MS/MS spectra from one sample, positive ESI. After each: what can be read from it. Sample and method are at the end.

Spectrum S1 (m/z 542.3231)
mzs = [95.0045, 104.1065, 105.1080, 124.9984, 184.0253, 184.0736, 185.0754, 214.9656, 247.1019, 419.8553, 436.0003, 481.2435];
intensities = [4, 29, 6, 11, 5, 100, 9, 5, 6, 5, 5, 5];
ion = ["", "C5H14NO+", "", "C2H6O4P+", "", "", "", "", "", "", "", ""]
Call: Level 3: LPC 20:5 | C28H48NO7P | [M+H]+. Retention time: 6.2 min.

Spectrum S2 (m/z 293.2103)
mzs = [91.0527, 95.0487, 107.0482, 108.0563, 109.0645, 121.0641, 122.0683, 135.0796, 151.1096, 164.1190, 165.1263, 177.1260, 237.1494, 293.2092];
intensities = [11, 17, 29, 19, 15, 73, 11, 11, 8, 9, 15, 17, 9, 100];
ion = ["", "C6H7O+", "C7H7O+", "C7H8O+•", "C7H9O+", "C8H9O+", "", "C9H11O+", "", "C11H16O+•", "C11H17O+", "C12H17O+", "", "precursor"]
Call: The ion is C18H29O3+. Retention time: 6.5 min.
Ranked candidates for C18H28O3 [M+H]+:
- 30% FA 18:4+1O, CCC=CCC1C(=O)C=CC1CCCCCCCC(=O)O
- 4% 8-[5-[(E)-hex-1-enyl]furan-2-yl]octanoic acid, CCCCC=Cc1ccc(CCCCCCCC(=O)O)o1
- 66% other

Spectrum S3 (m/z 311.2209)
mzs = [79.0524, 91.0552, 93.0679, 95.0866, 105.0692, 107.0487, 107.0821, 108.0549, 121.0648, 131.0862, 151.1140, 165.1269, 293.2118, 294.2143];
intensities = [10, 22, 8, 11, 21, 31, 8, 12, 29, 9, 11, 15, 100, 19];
ion = ["", "", "", "", "C8H9+", "C7H7O+", "", "", "C8H9O+", "", "", "C11H17O+", "C18H29O3+", ""]
Call: The ion is C18H31O4+. Retention time: 6.5 min.

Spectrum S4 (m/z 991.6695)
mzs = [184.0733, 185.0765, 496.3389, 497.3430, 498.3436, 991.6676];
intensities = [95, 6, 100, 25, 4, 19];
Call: The ion is C48H101N2O14P2+. Retention time: 6.6 min.

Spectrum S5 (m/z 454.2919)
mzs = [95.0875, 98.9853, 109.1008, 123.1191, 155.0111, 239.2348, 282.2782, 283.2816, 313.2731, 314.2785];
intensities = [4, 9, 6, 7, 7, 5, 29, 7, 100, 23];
ion = ["", "", "C8H13+", "", "", "C16H31O+", "C18H36NO+", "", "C19H37O3+", ""]
Call: Level 3: LPE 16:0 | C21H44NO7P | [M+H]+. Branching and the place of the chain on the backbone are not determined. Retention time: 6.6 min.

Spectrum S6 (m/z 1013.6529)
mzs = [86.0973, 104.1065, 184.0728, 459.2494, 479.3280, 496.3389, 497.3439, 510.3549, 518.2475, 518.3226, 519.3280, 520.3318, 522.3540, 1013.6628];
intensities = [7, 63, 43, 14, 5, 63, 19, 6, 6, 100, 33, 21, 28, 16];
ion = ["", "C5H14NO+", "", "", "", "", "", "", "", "", "", "", "", "precursor"]
Call: The ion is C48H100N2NaO14P2+. Retention time: 6.7 min.

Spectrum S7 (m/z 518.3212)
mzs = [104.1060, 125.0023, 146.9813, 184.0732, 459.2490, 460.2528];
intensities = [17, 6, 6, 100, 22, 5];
ion = ["C5H14NO+", "", "C2H5NaO4P+", "", "C21H41NaO7P+", ""]
Call: The ion is C24H50NNaO7P+. Retention time: 6.7 min.

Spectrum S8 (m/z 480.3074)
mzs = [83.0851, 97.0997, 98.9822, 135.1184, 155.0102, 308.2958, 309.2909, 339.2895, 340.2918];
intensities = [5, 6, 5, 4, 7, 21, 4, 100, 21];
ion = ["C6H11+", "C7H13+", "", "", "C3H8O5P+", "C20H38NO+", "", "C21H39O3+", ""]
Call: Level 3: LPE 18:1 | C23H46NO7P | [M+H]+. Retention time: 6.8 min.

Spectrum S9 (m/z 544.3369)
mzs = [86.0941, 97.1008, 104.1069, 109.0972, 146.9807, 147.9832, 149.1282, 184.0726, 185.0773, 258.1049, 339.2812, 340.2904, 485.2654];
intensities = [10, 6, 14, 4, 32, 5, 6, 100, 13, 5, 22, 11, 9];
ion = ["", "C7H13+", "C5H14NO+", "", "C2H5NaO4P+", "", "", "", "", "", "", "", "C23H43NaO7P+"]
Call: The ion is C26H52NNaO7P+. Retention time: 6.8 min.

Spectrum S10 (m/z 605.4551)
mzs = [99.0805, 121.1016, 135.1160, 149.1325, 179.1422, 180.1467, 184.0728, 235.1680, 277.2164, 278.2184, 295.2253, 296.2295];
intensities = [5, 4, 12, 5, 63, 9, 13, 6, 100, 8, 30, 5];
ion = ["C6H11O+", "C9H13+", "C10H15+", "C11H17+", "C12H19O+", "", "", "C15H23O2+", "C18H29O2+", "", "C18H31O3+", ""]
Call: The ion is C40H61O4+. Retention time: 6.9 min.

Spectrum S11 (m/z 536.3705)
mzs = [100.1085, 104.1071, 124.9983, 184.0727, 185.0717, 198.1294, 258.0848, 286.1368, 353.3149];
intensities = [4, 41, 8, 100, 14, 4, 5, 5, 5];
ion = ["", "C5H14NO+", "C2H6O4P+", "", "", "", "", "", ""]
Call: Lipid: LPC 19:1 (C27H54NO7P, [M+H]+). The chain is known only by its carbons and double bonds. Retention time: 7.1 min.

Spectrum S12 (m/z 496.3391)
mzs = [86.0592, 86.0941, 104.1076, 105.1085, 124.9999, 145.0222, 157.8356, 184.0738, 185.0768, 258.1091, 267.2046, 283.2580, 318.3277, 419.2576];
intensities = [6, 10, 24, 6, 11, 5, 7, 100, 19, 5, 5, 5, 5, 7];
ion = ["C4H8NO+", "", "C5H14NO+", "", "C2H6O4P+", "", "", "", "", "C8H21NO6P+", "", "", "", ""]
Call: LPC 16:0, C24H50NO7P, [M+H]+; lysophosphatidylcholine by its class-specific fragments. Retention time: 7.2 min.

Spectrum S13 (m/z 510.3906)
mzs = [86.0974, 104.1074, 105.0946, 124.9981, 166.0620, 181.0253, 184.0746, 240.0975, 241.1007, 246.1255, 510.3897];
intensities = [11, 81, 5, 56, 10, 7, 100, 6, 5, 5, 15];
ion = ["", "C5H14NO+", "", "", "C5H13NO3P+", "", "", "", "", "", "precursor"]
Call: C26H56NO6P, seen as [M+H]+: LPC O-18:0. The spectrum gives chain length, not branching or attachment site. Retention time: 7.6 min.

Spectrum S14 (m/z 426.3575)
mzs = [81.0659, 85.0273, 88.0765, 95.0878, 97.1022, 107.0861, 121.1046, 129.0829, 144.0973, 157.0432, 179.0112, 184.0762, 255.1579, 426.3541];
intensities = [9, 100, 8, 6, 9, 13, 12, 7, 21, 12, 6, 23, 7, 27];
ion = ["", "C4H5O2+", "C4H10NO+", "", "", "C8H11+", "", "", "", "", "", "", "C14H23O4+", "precursor"]
Call: The ion is C25H48NO4+. Retention time: 7.7 min.

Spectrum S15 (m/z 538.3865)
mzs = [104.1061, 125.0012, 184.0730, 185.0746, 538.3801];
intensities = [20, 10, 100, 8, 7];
ion = ["C5H14NO+", "", "", "", "precursor"]
Call: [M+H]+ of LPC 19:0, C27H56NO7P (rule-based lipid annotation). Retention time: 7.8 min.

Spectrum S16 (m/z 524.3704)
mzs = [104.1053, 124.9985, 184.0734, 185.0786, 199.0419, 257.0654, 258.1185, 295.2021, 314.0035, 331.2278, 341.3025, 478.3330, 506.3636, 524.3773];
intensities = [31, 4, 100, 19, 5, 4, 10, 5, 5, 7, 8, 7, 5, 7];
ion = ["", "C2H6O4P+", "", "", "", "", "", "C14H32O4P+", "", "", "C21H41O3+", "", "", ""]
Call: Lipid: LPC 18:0 (C26H54NO7P, [M+H]+). The spectrum gives chain length, not branching or attachment site. Retention time: 7.9 min.

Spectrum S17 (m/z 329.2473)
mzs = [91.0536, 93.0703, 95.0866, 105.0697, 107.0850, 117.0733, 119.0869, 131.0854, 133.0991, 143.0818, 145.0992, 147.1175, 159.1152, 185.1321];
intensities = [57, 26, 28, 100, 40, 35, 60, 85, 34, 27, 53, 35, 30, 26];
ion = ["C7H7+", "C7H9+", "", "C8H9+", "C8H11+", "", "", "C10H11+", "", "", "", "", "C12H15+", "C14H17+"]
Call: The ion is C22H33O2+. Retention time: 8.1 min.

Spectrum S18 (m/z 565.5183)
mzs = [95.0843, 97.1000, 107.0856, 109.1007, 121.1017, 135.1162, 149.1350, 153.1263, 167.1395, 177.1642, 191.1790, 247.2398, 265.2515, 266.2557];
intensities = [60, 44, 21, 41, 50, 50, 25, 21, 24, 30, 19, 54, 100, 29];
ion = ["C7H11+", "C7H13+", "C8H11+", "C8H13+", "C9H13+", "C10H15+", "", "C10H17O+", "", "C13H21+", "C14H23+", "C18H31+", "C18H33O+", ""]
Call: The ion is C36H69O4+. Retention time: 8.8 min.

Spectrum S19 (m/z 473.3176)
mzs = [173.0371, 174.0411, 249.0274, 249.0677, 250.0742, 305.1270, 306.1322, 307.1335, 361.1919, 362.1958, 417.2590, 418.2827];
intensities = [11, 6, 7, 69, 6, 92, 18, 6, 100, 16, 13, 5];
ion = ["", "", "", "", "", "C17H22O3P+", "", "", "C21H30O3P+", "", "", ""]
Call: Ion C29H46O3P+, likely [M+H]+ of C29H45O3P; structure open. Likely class: Benzene and substituted derivatives. Retention time: 9.5 min.
Ranked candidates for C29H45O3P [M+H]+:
- 25% CC(C)(C)c1ccc(OP(C)(=O)Oc2ccc(C(C)(C)C)cc2C(C)(C)C)c(C(C)(C)C)c1
- 14% bis(2,4-ditert-butylphenyl) methyl phosphite, COP(Oc1ccc(C(C)(C)C)cc1C(C)(C)C)Oc1ccc(C(C)(C)C)cc1C(C)(C)C
- 11% Cc1cc(C(C)(C)C)c(OP(O)Oc2ccc(C(C)(C)C)cc2C(C)(C)C)c(C(C)(C)C)c1
- 50% other

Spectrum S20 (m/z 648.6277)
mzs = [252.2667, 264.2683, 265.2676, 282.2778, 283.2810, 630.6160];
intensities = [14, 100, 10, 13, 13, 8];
ion = ["C17H34N+", "C18H34N+", "", "C18H36NO+", "", "C42H80NO2+"]
Call: Head-group and chain ions give ceramide: Cer 18:1;O2/24:1, C42H81NO3, [M+H]+. Double-bond positions are not determined. Retention time: 10.3 min.

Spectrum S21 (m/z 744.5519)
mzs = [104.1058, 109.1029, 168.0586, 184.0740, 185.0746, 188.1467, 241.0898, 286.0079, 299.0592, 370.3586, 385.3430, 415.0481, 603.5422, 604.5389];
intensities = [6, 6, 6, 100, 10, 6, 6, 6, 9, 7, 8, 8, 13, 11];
ion = ["C5H14NO+", "", "", "", "", "", "", "", "", "", "C27H45O+", "", "", "C35H75NO4P+"]
Call: The ion is C41H79NO8P+. Retention time: 10.3 min.

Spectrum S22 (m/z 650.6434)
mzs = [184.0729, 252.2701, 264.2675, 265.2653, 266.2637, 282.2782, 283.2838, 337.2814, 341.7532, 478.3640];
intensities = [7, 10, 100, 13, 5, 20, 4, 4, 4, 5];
ion = ["", "", "C18H34N+", "", "", "C18H36NO+", "", "", "", ""]
Call: Head-group and chain ions give ceramide: Cer 18:1;O2/24:0, C42H83NO3, [M+H]+. Retention time: 10.4 min.

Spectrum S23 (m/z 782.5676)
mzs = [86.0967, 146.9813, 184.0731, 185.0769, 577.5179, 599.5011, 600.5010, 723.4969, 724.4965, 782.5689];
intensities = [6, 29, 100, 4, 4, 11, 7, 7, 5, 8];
ion = ["C5H12N+", "C2H5NaO4P+", "", "", "", "", "", "", "", "precursor"]
Call: The ion is C42H82NNaO8P+. Retention time: 10.4 min.

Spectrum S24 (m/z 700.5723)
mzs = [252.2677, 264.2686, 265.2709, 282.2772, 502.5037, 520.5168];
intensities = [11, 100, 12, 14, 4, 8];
ion = ["C17H34N+", "C18H34N+", "", "C18H36NO+", "", ""]
Call: HexCer 18:1;O2/16:0, C40H77NO8, [M+H]+; hexosylceramide by its class-specific fragments. Double-bond positions are not determined. Retention time: 10.6 min.

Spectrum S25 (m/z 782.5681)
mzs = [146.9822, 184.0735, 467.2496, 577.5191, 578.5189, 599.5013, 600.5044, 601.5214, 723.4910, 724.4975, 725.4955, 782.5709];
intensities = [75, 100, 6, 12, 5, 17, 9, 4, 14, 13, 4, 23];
ion = ["C2H5NaO4P+", "", "C23H41NaO6P+", "C37H69O4+", "", "", "C33H72NNaO4P+", "", "C39H73NaO8P+", "", "", ""]
Call: The ion is C42H82NNaO8P+. Retention time: 11.0 min.

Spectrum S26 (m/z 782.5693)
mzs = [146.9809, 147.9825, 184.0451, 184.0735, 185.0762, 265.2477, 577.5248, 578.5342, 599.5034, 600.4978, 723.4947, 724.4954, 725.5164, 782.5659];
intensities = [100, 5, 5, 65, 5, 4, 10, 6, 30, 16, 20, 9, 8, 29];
ion = ["C2H5NaO4P+", "", "", "", "", "C16H34NaO+", "", "", "C39H67O4+", "", "C39H73NaO8P+", "", "", "precursor"]
Call: Lipid PC 34:1 (C42H82NO8P, [M+Na]+); chains and positions are not fixed. Retention time: 11.5 min.

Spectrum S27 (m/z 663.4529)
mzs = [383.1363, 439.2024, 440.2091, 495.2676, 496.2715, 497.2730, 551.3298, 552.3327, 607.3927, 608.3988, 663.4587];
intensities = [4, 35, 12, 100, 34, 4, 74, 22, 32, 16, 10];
ion = ["", "C26H32O4P+", "C26H33O4P+•", "C30H40O4P+", "", "", "C34H48O4P+", "", "C38H56O4P+", "C38H57O4P+•", "precursor"]
Call: Putatively Tris(2,4-di-tert-butylphenyl)phosphate (C42H63O4P, [M+H]+): CC(C)(C)c1ccc(OP(=O)(Oc2ccc(C(C)(C)C)cc2C(C)(C)C)Oc2ccc(C(C)(C)C)cc2C(C)(C)C)c(C(C)(C)C)c1. Retention time: 11.8 min.

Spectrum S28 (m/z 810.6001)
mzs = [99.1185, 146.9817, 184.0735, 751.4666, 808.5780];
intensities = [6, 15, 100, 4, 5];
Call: Lipid PC 38:4 (C46H84NO8P, [M+H]+); chains and positions are not fixed. Retention time: 12.0 min.

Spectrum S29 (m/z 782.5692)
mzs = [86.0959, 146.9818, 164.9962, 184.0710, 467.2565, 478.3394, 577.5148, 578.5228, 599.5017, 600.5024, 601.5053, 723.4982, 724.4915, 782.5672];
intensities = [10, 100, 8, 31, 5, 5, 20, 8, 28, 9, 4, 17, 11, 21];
ion = ["C5H12N+", "C2H5NaO4P+", "", "", "", "C26H50NNaO3P+", "", "", "", "", "", "", "", "precursor"]
Call: Ion C42H82NNaO8P+, likely [M+Na]+ of C42H82NO8P; structure open. Likely class: Glycerophospholipids. Retention time: 12.0 min.

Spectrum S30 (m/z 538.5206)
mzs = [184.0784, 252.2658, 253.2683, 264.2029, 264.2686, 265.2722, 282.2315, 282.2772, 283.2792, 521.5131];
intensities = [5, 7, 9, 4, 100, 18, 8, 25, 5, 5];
ion = ["", "", "", "", "C18H34N+", "", "", "C18H36NO+", "", ""]
Call: Lipid: Cer 18:1;O2/16:0 (C34H67NO3, [M+H]+). Double-bond positions are not determined. Retention time: 12.0 min.

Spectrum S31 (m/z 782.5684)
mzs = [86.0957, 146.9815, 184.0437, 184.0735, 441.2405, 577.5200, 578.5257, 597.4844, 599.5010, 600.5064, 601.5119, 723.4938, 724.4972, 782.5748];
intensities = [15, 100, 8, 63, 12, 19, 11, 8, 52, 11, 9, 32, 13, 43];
ion = ["C5H12N+", "C2H5NaO4P+", "", "", "", "", "", "", "", "", "", "C39H73NaO8P+", "", ""]
Call: Lipid PC 34:1 (C42H82NO8P, [M+Na]+); chains and positions are not fixed. Retention time: 12.5 min.

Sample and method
Sample origin: Mus musculus
Acquired on: maXis
Study design: Blood samples from antibiotic-treated mice were profiled by mass spectrometry.
Run details: material: blood; method: maXis qTOF
Title: Antibiotic Mice blood 2.11.19
